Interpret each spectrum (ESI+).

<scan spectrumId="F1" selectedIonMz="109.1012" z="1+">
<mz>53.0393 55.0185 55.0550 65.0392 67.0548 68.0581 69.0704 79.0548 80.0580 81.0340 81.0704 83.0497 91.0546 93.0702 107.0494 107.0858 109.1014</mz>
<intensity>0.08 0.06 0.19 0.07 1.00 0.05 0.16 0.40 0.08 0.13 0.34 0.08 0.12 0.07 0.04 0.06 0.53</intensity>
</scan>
Composition C8H13+; not identified further. (p = 0.93). Retention time: 1 s.
Assigned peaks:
53.0393 C4H5+
55.0550 C4H7+
65.0392 C5H5+
67.0548 C5H7+
69.0704 C5H9+
79.0548 C6H7+
81.0704 C6H9+
93.0702 C7H9+
109.1014 C8H13+ (precursor)

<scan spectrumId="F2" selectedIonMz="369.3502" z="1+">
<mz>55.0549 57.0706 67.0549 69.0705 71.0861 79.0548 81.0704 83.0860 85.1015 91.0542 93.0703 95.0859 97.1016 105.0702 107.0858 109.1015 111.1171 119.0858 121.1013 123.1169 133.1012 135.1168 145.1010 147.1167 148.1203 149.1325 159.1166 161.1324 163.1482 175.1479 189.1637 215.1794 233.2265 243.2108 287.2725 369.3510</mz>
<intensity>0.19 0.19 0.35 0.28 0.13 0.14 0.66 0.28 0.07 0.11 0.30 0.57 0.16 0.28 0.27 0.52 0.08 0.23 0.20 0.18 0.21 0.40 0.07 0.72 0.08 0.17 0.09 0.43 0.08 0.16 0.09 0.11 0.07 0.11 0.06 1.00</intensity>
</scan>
Composition C27H45+; not identified further. (p = 1.00). Retention time: 1 s.
Assigned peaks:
55.0549 C4H7+
57.0706 C4H9+
67.0549 C5H7+
69.0705 C5H9+
71.0861 C5H11+
79.0548 C6H7+
81.0704 C6H9+
83.0860 C6H11+
85.1015 C6H13+
91.0542 C7H7+
93.0703 C7H9+
95.0859 C7H11+
97.1016 C7H13+
105.0702 C8H9+
107.0858 C8H11+
109.1015 C8H13+
111.1171 C8H15+
119.0858 C9H11+
121.1013 C9H13+
123.1169 C9H15+
133.1012 C10H13+
135.1168 C10H15+
145.1010 C11H13+
147.1167 C11H15+
149.1325 C11H17+
159.1166 C12H15+
161.1324 C12H17+
163.1482 C12H19+
175.1479 C13H19+
189.1637 C14H21+
215.1794 C16H23+
233.2265 C17H29+
243.2108 C18H27+
369.3510 C27H45+ (precursor)

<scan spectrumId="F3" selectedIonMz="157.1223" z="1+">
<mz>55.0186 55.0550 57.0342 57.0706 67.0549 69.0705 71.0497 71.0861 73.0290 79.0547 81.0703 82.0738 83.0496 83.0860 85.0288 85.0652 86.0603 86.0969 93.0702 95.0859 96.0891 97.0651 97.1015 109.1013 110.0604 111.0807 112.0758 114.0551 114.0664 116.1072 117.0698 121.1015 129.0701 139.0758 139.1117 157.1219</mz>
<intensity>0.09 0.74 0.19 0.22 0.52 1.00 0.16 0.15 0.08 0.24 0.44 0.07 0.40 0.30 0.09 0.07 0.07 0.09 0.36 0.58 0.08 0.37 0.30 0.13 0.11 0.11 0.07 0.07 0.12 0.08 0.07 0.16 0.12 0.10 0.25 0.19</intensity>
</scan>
C9H17O2+; most likely C9H16O2 as [M+H]+. No structure assigned. (p = 0.91). Retention time: 3 s.
Assigned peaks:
55.0186 C3H3O+
55.0550 C4H7+
57.0342 C3H5O+
57.0706 C4H9+
67.0549 C5H7+
69.0705 C5H9+
71.0497 C4H7O+
71.0861 C5H11+
73.0290 C3H5O2+
79.0547 C6H7+
81.0703 C6H9+
83.0496 C5H7O+
83.0860 C6H11+
85.0288 C4H5O2+
85.0652 C5H9O+
93.0702 C7H9+
95.0859 C7H11+
97.0651 C6H9O+
97.1015 C7H13+
109.1013 C8H13+
111.0807 C7H11O+
121.1015 C9H13+
139.1117 C9H15O+
157.1219 C9H17O2+ (precursor)
Chance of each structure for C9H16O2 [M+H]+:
4-Hydroxynonenal, CCCCCC(O)C=CC=O: 0.27
Delta-nonalactone, CCCCC1CCCC(=O)O1: 0.05
something else: 0.68

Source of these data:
Organism or sample type: Mus musculus
MS platform: Q Exactive
Study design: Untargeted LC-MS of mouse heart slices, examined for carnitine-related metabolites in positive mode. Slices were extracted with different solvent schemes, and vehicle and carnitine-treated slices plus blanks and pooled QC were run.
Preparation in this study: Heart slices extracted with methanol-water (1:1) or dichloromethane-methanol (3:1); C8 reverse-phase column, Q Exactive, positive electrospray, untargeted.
Material: heart slices
Latitude and longitude as deposited: 35.19 N, 97.44 W
Extract: aqueous only, no organic extraction
Method: C8 column, positive mode, Q Exactive
Dataset: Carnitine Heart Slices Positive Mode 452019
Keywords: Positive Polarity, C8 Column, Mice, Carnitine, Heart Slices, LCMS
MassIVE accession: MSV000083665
